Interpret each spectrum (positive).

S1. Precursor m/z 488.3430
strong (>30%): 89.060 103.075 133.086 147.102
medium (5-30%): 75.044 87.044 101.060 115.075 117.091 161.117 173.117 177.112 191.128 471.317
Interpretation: Likely formula C22H46O10 ([M+NH4]+, ion C22H50NO10+). Class: Organooxygen compounds. (p = 0.98). Eluted at 331 s.
Peak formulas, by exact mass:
- 75.044 C3H7O2+
- 87.044 C4H7O2+
- 89.060 C4H9O2+
- 101.060 C5H9O2+
- 103.075 C5H11O2+
- 115.075 C6H11O2+
- 117.091 C6H13O2+
- 133.086 C6H13O3+
- 147.102 C7H15O3+
- 161.117 C8H17O3+
- 173.117 C9H17O3+
- 177.112 C8H17O4+
- 191.128 C9H19O4+
- 471.317 C22H47O10+ (loss of NH3)

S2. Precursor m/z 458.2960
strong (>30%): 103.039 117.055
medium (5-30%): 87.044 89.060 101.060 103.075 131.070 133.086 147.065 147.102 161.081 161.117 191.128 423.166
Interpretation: Likely formula C20H40O10 ([M+NH4]+, ion C20H44NO10+). (p = 0.98). Eluted at 334 s.
Candidates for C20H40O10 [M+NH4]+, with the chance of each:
- COC(=O)COCCOCCOCCOCCOCCOCCOCCOC(C)C 0.14
- CCOC(=O)CCOCCOCCOCCOCCOCCOCCOCCOC 0.04
- CCOCCOCCOCCOCCOCCOCCOCCOCCC(=O)OC 0.03
- none of these 0.79
Peak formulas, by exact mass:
- 87.044 C4H7O2+
- 89.060 C4H9O2+
- 101.060 C5H9O2+
- 103.039 C4H7O3+
- 103.075 C5H11O2+
- 117.055 C5H9O3+
- 131.070 C6H11O3+
- 133.086 C6H13O3+
- 147.065 C6H11O4+
- 147.102 C7H15O3+
- 161.081 C7H13O4+
- 161.117 C8H17O3+
- 191.128 C9H19O4+

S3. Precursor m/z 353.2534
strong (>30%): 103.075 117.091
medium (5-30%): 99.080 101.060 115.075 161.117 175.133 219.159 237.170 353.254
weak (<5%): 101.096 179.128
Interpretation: Likely formula C17H36O7 ([M+H]+, ion C17H37O7+). (p = 0.98). Eluted at 334 s.
Candidates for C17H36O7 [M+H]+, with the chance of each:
- CC(O)COC(C)COC(C)COC(C)COC(C)COCCO (in silico) 0.06
- CC(CO)OCC(C)OCC(C)OCC(C)OCC(C)OCCO (in silico) 0.06
- none of these 0.88
Peak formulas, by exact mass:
- 99.080 C6H11O+
- 101.060 C5H9O2+
- 101.096 C6H13O+
- 103.075 C5H11O2+
- 115.075 C6H11O2+
- 117.091 C6H13O2+
- 161.117 C8H17O3+ (loss of C9H20O4)
- 175.133 C9H19O3+ (loss of C8H18O4)
- 179.128 C8H19O4+ (loss of C9H18O3)
- 219.159 C11H23O4+ (loss of C6H14O3)
- 237.170 C11H25O5+ (loss of C6H12O2)
- 353.254 C17H37O7+ precursor

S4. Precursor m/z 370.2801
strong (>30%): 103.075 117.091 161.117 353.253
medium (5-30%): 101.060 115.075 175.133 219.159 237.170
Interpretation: Likely formula C17H36O7 ([M+NH4]+, ion C17H40NO7+). (p = 0.98). Eluted at 341 s.
Candidates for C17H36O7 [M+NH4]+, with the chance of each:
- CC(O)COC(C)COC(C)COC(C)COC(C)COCCO (in silico) 0.07
- OCCCOCCCOCCCOCCCOCCOCCCO (in silico) 0.03
- none of these 0.90
Peak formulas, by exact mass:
- 101.060 C5H9O2+
- 103.075 C5H11O2+
- 115.075 C6H11O2+
- 117.091 C6H13O2+
- 161.117 C8H17O3+
- 175.133 C9H19O3+ (loss of C8H21NO4)
- 237.170 C11H25O5+ (loss of C6H15NO2)
- 353.253 C17H37O7+ (loss of NH3)

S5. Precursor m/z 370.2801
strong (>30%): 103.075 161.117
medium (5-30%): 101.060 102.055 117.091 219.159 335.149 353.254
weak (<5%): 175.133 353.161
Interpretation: Likely formula C17H36O7 ([M+NH4]+, ion C17H40NO7+). Class: Organooxygen compounds. (p = 0.97). Eluted at 347 s.
Candidates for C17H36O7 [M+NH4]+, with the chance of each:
- CC(O)COC(C)COC(C)COC(C)COC(C)COCCO (in silico) 0.07
- OCCCOCCCOCCCOCCCOCCOCCCO (in silico) 0.03
- none of these 0.90
Peak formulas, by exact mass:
- 101.060 C5H9O2+
- 103.075 C5H11O2+
- 117.091 C6H13O2+
- 161.117 C8H17O3+
- 175.133 C9H19O3+ (loss of C8H21NO4)
- 353.254 C17H37O7+ (loss of NH3)

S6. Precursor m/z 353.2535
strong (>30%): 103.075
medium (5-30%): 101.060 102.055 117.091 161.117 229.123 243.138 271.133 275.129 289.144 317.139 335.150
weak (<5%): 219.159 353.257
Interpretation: Likely formula C17H36O7 ([M+H]+, ion C17H37O7+). (p = 0.96). Eluted at 348 s.
Peak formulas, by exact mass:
- 101.060 C5H9O2+
- 103.075 C5H11O2+
- 117.091 C6H13O2+
- 161.117 C8H17O3+ (loss of C9H20O4)
- 219.159 C11H23O4+ (loss of C6H14O3)
- 353.257 C17H37O7+ precursor

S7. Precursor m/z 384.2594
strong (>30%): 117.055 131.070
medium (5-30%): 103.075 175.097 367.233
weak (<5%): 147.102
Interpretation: Likely formula C17H34O8 ([M+NH4]+, ion C17H38NO8+). (p = 0.99). Eluted at 348 s.
Peak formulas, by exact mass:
- 103.075 C5H11O2+
- 117.055 C5H9O3+
- 131.070 C6H11O3+
- 147.102 C7H15O3+
- 175.097 C8H15O4+
- 367.233 C17H35O8+ (loss of NH3)

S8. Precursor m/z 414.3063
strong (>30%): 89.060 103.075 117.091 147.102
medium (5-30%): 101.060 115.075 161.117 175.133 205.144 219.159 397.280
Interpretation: Likely formula C19H40O8 ([M+NH4]+, ion C19H44NO8+). (p = 0.93). Eluted at 351 s.
Peak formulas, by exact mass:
- 89.060 C4H9O2+
- 101.060 C5H9O2+
- 103.075 C5H11O2+
- 115.075 C6H11O2+
- 117.091 C6H13O2+
- 147.102 C7H15O3+
- 161.117 C8H17O3+
- 175.133 C9H19O3+
- 205.144 C10H21O4+
- 219.159 C11H23O4+ (loss of C8H21NO4)
- 397.280 C19H41O8+ (loss of NH3)

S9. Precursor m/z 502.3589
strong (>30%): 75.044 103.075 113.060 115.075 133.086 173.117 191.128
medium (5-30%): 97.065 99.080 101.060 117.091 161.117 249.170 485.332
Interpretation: Likely formula C23H48O10 ([M+NH4]+, ion C23H52NO10+). (p = 0.98). Eluted at 353 s.
Peak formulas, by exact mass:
- 75.044 C3H7O2+
- 97.065 C6H9O+
- 99.080 C6H11O+
- 101.060 C5H9O2+
- 103.075 C5H11O2+
- 113.060 C6H9O2+
- 115.075 C6H11O2+
- 117.091 C6H13O2+
- 133.086 C6H13O3+
- 161.117 C8H17O3+
- 173.117 C9H17O3+
- 191.128 C9H19O4+
- 249.170 C12H25O5+
- 485.332 C23H49O10+ (loss of NH3)

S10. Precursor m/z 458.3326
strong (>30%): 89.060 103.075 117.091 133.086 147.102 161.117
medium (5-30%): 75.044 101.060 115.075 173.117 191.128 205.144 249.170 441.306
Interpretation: Likely formula C21H44O9 ([M+NH4]+, ion C21H48NO9+). (p = 0.92). Eluted at 353 s.
Peak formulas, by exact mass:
- 75.044 C3H7O2+
- 89.060 C4H9O2+
- 101.060 C5H9O2+
- 103.075 C5H11O2+
- 115.075 C6H11O2+
- 117.091 C6H13O2+
- 133.086 C6H13O3+
- 147.102 C7H15O3+
- 161.117 C8H17O3+
- 173.117 C9H17O3+
- 191.128 C9H19O4+
- 205.144 C10H21O4+
- 249.170 C12H25O5+
- 441.306 C21H45O9+ (loss of NH3)

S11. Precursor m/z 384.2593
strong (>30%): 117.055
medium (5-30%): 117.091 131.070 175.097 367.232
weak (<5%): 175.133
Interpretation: Likely formula C17H34O8 ([M+NH4]+, ion C17H38NO8+). (p = 0.98). Eluted at 354 s.
Peak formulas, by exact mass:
- 117.055 C5H9O3+
- 117.091 C6H13O2+
- 131.070 C6H11O3+
- 175.097 C8H15O4+
- 175.133 C9H19O3+

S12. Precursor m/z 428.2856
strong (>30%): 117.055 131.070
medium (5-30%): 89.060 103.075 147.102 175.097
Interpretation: Likely formula C19H38O9 ([M+NH4]+, ion C19H42NO9+). (p = 0.95). Eluted at 356 s.
Peak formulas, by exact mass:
- 89.060 C4H9O2+
- 103.075 C5H11O2+
- 117.055 C5H9O3+
- 131.070 C6H11O3+
- 147.102 C7H15O3+
- 175.097 C8H15O4+

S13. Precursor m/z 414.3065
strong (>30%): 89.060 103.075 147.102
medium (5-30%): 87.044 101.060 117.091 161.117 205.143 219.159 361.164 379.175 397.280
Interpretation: Likely formula C19H40O8 ([M+NH4]+, ion C19H44NO8+). (p = 0.90). Eluted at 357 s.
Peak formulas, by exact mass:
- 87.044 C4H7O2+
- 89.060 C4H9O2+
- 101.060 C5H9O2+
- 103.075 C5H11O2+
- 117.091 C6H13O2+
- 147.102 C7H15O3+
- 161.117 C8H17O3+
- 205.143 C10H21O4+
- 219.159 C11H23O4+ (loss of C8H21NO4)
- 397.280 C19H41O8+ (loss of NH3)

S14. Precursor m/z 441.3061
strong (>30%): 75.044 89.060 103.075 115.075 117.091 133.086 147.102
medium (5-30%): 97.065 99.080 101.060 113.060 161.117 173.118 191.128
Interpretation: Likely formula C21H44O9 ([M+H]+, ion C21H45O9+). (p = 0.96). Eluted at 358 s.
Peak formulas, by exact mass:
- 75.044 C3H7O2+
- 89.060 C4H9O2+
- 97.065 C6H9O+
- 99.080 C6H11O+
- 101.060 C5H9O2+
- 103.075 C5H11O2+
- 113.060 C6H9O2+
- 115.075 C6H11O2+
- 117.091 C6H13O2+
- 133.086 C6H13O3+
- 147.102 C7H15O3+
- 161.117 C8H17O3+
- 173.118 C9H17O3+
- 191.128 C9H19O4+

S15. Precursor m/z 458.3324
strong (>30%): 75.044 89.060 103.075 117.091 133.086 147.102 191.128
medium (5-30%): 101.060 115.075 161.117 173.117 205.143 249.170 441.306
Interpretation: Likely formula C21H44O9 ([M+NH4]+, ion C21H48NO9+). Class: Organooxygen compounds. (p = 0.92). Eluted at 359 s.
Peak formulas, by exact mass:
- 75.044 C3H7O2+
- 89.060 C4H9O2+
- 101.060 C5H9O2+
- 103.075 C5H11O2+
- 115.075 C6H11O2+
- 117.091 C6H13O2+
- 133.086 C6H13O3+
- 147.102 C7H15O3+
- 161.117 C8H17O3+
- 173.117 C9H17O3+
- 191.128 C9H19O4+
- 205.143 C10H21O4+
- 249.170 C12H25O5+
- 441.306 C21H45O9+ (loss of NH3)

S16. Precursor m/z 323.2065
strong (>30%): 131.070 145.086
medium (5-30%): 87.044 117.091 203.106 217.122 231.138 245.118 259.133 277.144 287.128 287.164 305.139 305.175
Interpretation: The ion is C15H31O7+. This ion alone may not settle the call. (p = 0.94). Eluted at 361 s.
Peak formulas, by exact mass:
- 87.044 C4H7O2+
- 117.091 C6H13O2+
- 131.070 C6H11O3+ (loss of C9H20O4)
- 145.086 C7H13O3+ (loss of C8H18O4)

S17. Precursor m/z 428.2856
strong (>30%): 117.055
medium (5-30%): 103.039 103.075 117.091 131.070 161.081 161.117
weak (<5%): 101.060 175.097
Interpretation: Likely formula C19H38O9 ([M+NH4]+, ion C19H42NO9+). (p = 0.98). Eluted at 362 s.
Peak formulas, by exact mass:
- 101.060 C5H9O2+
- 103.039 C4H7O3+
- 103.075 C5H11O2+
- 117.055 C5H9O3+
- 117.091 C6H13O2+
- 131.070 C6H11O3+
- 161.081 C7H13O4+
- 161.117 C8H17O3+
- 175.097 C8H15O4+

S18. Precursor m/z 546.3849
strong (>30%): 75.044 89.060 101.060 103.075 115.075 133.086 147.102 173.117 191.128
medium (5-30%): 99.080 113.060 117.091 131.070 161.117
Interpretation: Likely formula C25H52O11 ([M+NH4]+, ion C25H56NO11+). (p = 1.00). Eluted at 363 s.
Peak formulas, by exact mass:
- 75.044 C3H7O2+
- 89.060 C4H9O2+
- 99.080 C6H11O+
- 101.060 C5H9O2+
- 103.075 C5H11O2+
- 113.060 C6H9O2+
- 115.075 C6H11O2+
- 117.091 C6H13O2+
- 131.070 C6H11O3+
- 133.086 C6H13O3+
- 147.102 C7H15O3+
- 161.117 C8H17O3+
- 173.117 C9H17O3+
- 191.128 C9H19O4+

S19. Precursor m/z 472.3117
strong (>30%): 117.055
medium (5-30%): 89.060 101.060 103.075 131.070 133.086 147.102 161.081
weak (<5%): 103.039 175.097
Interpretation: Likely formula C21H42O10 ([M+NH4]+, ion C21H46NO10+). (p = 0.98). Eluted at 364 s.
Candidates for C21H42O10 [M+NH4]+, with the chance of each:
- COC(=O)CCOCCOCCOCCOCCOCCOCCOCCOC(C)C 0.25
- CCOCCOCCOCCOCCOCCOCCOCCOCCC(=O)OCC 0.12
- CCCOCCOCCOCCOCCOCCOCCOCCOCCC(=O)OC 0.03
- none of these 0.60
Peak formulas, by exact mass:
- 89.060 C4H9O2+
- 101.060 C5H9O2+
- 103.039 C4H7O3+
- 103.075 C5H11O2+
- 117.055 C5H9O3+
- 131.070 C6H11O3+
- 133.086 C6H13O3+
- 147.102 C7H15O3+
- 161.081 C7H13O4+
- 175.097 C8H15O4+

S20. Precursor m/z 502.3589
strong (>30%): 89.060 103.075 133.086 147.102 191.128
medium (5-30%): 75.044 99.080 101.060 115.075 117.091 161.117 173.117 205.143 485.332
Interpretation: Likely formula C23H48O10 ([M+NH4]+, ion C23H52NO10+). Class: Organooxygen compounds. (p = 0.97). Eluted at 365 s.
Peak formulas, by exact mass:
- 75.044 C3H7O2+
- 89.060 C4H9O2+
- 99.080 C6H11O+
- 101.060 C5H9O2+
- 103.075 C5H11O2+
- 115.075 C6H11O2+
- 117.091 C6H13O2+
- 133.086 C6H13O3+
- 147.102 C7H15O3+
- 161.117 C8H17O3+
- 173.117 C9H17O3+
- 191.128 C9H19O4+
- 205.143 C10H21O4+
- 485.332 C23H49O10+ (loss of NH3)

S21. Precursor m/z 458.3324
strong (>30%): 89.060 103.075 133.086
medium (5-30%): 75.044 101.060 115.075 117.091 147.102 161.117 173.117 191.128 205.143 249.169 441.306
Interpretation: Likely formula C21H44O9 ([M+NH4]+, ion C21H48NO9+). (p = 0.90). Eluted at 366 s.
Peak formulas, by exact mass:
- 75.044 C3H7O2+
- 89.060 C4H9O2+
- 101.060 C5H9O2+
- 103.075 C5H11O2+
- 115.075 C6H11O2+
- 117.091 C6H13O2+
- 133.086 C6H13O3+
- 147.102 C7H15O3+
- 161.117 C8H17O3+
- 173.117 C9H17O3+
- 191.128 C9H19O4+
- 205.143 C10H21O4+
- 249.169 C12H25O5+
- 441.306 C21H45O9+ (loss of NH3)

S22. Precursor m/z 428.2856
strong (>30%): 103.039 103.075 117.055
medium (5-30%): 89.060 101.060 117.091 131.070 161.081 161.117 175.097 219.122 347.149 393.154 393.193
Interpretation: Likely formula C19H38O9 ([M+NH4]+, ion C19H42NO9+). (p = 0.94). Eluted at 368 s.
Peak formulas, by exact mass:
- 89.060 C4H9O2+
- 101.060 C5H9O2+
- 103.039 C4H7O3+
- 103.075 C5H11O2+
- 117.055 C5H9O3+
- 117.091 C6H13O2+
- 131.070 C6H11O3+
- 161.081 C7H13O4+
- 161.117 C8H17O3+
- 175.097 C8H15O4+
- 219.122 C10H19O5+

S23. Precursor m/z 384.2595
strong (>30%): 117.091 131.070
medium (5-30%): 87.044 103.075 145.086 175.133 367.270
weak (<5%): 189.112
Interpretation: Likely formula C17H34O8 ([M+NH4]+, ion C17H38NO8+). (p = 0.98). Eluted at 368 s.
Peak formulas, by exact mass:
- 87.044 C4H7O2+
- 103.075 C5H11O2+
- 117.091 C6H13O2+
- 131.070 C6H11O3+
- 145.086 C7H13O3+
- 175.133 C9H19O3+
- 189.112 C9H17O4+ (loss of C8H21NO4)

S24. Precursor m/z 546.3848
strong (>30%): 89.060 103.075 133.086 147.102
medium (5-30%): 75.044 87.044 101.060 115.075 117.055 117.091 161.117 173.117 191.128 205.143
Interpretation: Likely formula C25H52O11 ([M+NH4]+, ion C25H56NO11+). (p = 0.91). Eluted at 369 s.
Candidates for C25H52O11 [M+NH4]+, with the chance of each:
- CCCCOCCOCCOCCOCCOCCOCCOCCOCCOCCOCCOC 0.10
- none of these 0.90
Peak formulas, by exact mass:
- 75.044 C3H7O2+
- 87.044 C4H7O2+
- 89.060 C4H9O2+
- 101.060 C5H9O2+
- 103.075 C5H11O2+
- 115.075 C6H11O2+
- 117.055 C5H9O3+
- 117.091 C6H13O2+
- 133.086 C6H13O3+
- 147.102 C7H15O3+
- 161.117 C8H17O3+
- 173.117 C9H17O3+
- 191.128 C9H19O4+
- 205.143 C10H21O4+

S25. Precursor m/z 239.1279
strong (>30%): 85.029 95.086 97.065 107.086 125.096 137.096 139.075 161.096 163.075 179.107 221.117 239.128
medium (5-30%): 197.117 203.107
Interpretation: Likely formula C13H18O4 ([M+H]+, ion C13H19O4+). (p = 0.96). Eluted at 370 s.
Peak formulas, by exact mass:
- 85.029 C4H5O2+ (loss of C9H14O2)
- 95.086 C7H11+ (loss of C6H8O4)
- 97.065 C6H9O+ (loss of C7H10O3)
- 107.086 C8H11+ (loss of C5H8O4)
- 125.096 C8H13O+ (loss of C5H6O3)
- 137.096 C9H13O+ (loss of C4H6O3)
- 139.075 C8H11O2+ (loss of C5H8O2)
- 161.096 C11H13O+ (loss of C2H6O3)
- 163.075 C10H11O2+ (loss of C3H8O2)
- 179.107 C11H15O2+ (loss of C2H4O2)
- 197.117 C11H17O3+ (loss of C2H2O)
- 203.107 C13H15O2+ (loss of 2 H2O)
- 221.117 C13H17O3+ (loss of H2O)
- 239.128 C13H19O4+ precursor

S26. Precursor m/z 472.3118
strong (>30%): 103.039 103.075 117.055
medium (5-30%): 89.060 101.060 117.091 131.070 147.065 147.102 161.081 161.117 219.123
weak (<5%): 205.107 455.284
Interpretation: Likely formula C21H42O10 ([M+NH4]+, ion C21H46NO10+). (p = 0.99). Eluted at 370 s.
Candidates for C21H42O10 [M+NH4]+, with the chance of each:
- CCCCOCCOCCOCCOCCOCCOCCOCCOCC(=O)OC 0.07
- CCCOCCOCCOCCOCCOCCOCCOCCOCCC(=O)OC 0.04
- COC(=O)CCOCCOCCOCCOCCOCCOCCOCCOC(C)C 0.03
- none of these 0.86
Peak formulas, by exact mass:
- 89.060 C4H9O2+
- 101.060 C5H9O2+
- 103.039 C4H7O3+
- 103.075 C5H11O2+
- 117.055 C5H9O3+
- 117.091 C6H13O2+
- 131.070 C6H11O3+
- 147.065 C6H11O4+
- 147.102 C7H15O3+
- 161.081 C7H13O4+
- 161.117 C8H17O3+
- 205.107 C9H17O5+
- 219.123 C10H19O5+
- 455.284 C21H43O10+ (loss of NH3)

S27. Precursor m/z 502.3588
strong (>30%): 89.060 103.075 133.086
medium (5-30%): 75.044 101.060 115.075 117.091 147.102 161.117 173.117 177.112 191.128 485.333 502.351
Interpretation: Likely formula C23H48O10 ([M+NH4]+, ion C23H52NO10+). (p = 0.97). Eluted at 372 s.
Peak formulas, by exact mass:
- 75.044 C3H7O2+
- 89.060 C4H9O2+
- 101.060 C5H9O2+
- 103.075 C5H11O2+
- 115.075 C6H11O2+
- 117.091 C6H13O2+
- 133.086 C6H13O3+
- 147.102 C7H15O3+
- 161.117 C8H17O3+
- 173.117 C9H17O3+
- 177.112 C8H17O4+
- 191.128 C9H19O4+
- 485.333 C23H49O10+ (loss of NH3)

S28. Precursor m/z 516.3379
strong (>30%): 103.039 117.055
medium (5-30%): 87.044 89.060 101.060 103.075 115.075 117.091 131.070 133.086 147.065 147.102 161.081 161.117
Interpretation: Likely formula C23H46O11 ([M+NH4]+, ion C23H50NO11+). (p = 0.99). Eluted at 373 s.
Peak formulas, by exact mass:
- 87.044 C4H7O2+
- 89.060 C4H9O2+
- 101.060 C5H9O2+
- 103.039 C4H7O3+
- 103.075 C5H11O2+
- 115.075 C6H11O2+
- 117.055 C5H9O3+
- 117.091 C6H13O2+
- 131.070 C6H11O3+
- 133.086 C6H13O3+
- 147.065 C6H11O4+
- 147.102 C7H15O3+
- 161.081 C7H13O4+
- 161.117 C8H17O3+

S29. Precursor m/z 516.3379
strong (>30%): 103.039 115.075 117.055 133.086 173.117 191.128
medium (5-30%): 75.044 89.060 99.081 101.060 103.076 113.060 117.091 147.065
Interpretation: Likely formula C23H46O11 ([M+NH4]+, ion C23H50NO11+). (p = 0.97). Eluted at 379 s.
Peak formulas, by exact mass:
- 75.044 C3H7O2+
- 89.060 C4H9O2+
- 99.081 C6H11O+
- 101.060 C5H9O2+
- 103.039 C4H7O3+
- 103.076 C5H11O2+
- 113.060 C6H9O2+
- 115.075 C6H11O2+
- 117.055 C5H9O3+
- 117.091 C6H13O2+
- 133.086 C6H13O3+
- 147.065 C6H11O4+
- 173.117 C9H17O3+
- 191.128 C9H19O4+

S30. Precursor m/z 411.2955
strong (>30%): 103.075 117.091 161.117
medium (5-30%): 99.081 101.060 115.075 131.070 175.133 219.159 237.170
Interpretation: Likely formula C20H42O8 ([M+H]+, ion C20H43O8+). (p = 0.96). Eluted at 379 s.
Candidates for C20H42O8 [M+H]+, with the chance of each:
- CC(O)COC(C)COC(C)COC(C)COC(C)COC(C)COCCO (in silico) 0.06
- CC(CO)OCC(C)OCC(C)OCC(C)OCC(C)OCC(C)OCCO (in silico) 0.05
- CCOCC(O)COC(C)COC(C)COC(C)COC(C)COC(C)CO 0.03
- none of these 0.86
Peak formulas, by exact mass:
- 99.081 C6H11O+
- 101.060 C5H9O2+
- 103.075 C5H11O2+
- 115.075 C6H11O2+
- 117.091 C6H13O2+
- 131.070 C6H11O3+
- 161.117 C8H17O3+
- 175.133 C9H19O3+
- 219.159 C11H23O4+ (loss of C9H20O4)
- 237.170 C11H25O5+ (loss of C9H18O3)

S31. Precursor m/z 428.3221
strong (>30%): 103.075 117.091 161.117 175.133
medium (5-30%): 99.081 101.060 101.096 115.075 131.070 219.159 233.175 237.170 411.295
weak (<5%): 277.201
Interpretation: Likely formula C20H42O8 ([M+NH4]+, ion C20H46NO8+). (p = 0.98). Eluted at 382 s.
Peak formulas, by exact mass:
- 99.081 C6H11O+
- 101.060 C5H9O2+
- 101.096 C6H13O+
- 103.075 C5H11O2+
- 115.075 C6H11O2+
- 117.091 C6H13O2+
- 131.070 C6H11O3+
- 161.117 C8H17O3+
- 175.133 C9H19O3+
- 219.159 C11H23O4+
- 233.175 C12H25O4+ (loss of C8H21NO4)
- 237.170 C11H25O5+ (loss of C9H21NO3)
- 411.295 C20H43O8+ (loss of NH3)

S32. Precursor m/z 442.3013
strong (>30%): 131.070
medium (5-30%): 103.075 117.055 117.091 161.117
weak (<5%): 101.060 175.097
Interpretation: Likely formula C20H40O9 ([M+NH4]+, ion C20H44NO9+). (p = 0.93). Eluted at 385 s.
Peak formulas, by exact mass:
- 101.060 C5H9O2+
- 103.075 C5H11O2+
- 117.055 C5H9O3+
- 117.091 C6H13O2+
- 131.070 C6H11O3+
- 161.117 C8H17O3+
- 175.097 C8H15O4+

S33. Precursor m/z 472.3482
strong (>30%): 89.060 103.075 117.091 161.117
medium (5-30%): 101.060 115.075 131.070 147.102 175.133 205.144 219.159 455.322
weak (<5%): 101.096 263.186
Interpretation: Likely formula C22H46O9 ([M+NH4]+, ion C22H50NO9+). (p = 0.94). Eluted at 387 s.
Peak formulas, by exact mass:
- 89.060 C4H9O2+
- 101.060 C5H9O2+
- 101.096 C6H13O+
- 103.075 C5H11O2+
- 115.075 C6H11O2+
- 117.091 C6H13O2+
- 131.070 C6H11O3+
- 147.102 C7H15O3+
- 161.117 C8H17O3+
- 175.133 C9H19O3+
- 205.144 C10H21O4+
- 219.159 C11H23O4+
- 455.322 C22H47O9+ (loss of NH3)

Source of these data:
Source given for the study: environmental samples
Acquired on: Q Exactive
Material: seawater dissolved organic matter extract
Setting: dark incubation experiment
Extract: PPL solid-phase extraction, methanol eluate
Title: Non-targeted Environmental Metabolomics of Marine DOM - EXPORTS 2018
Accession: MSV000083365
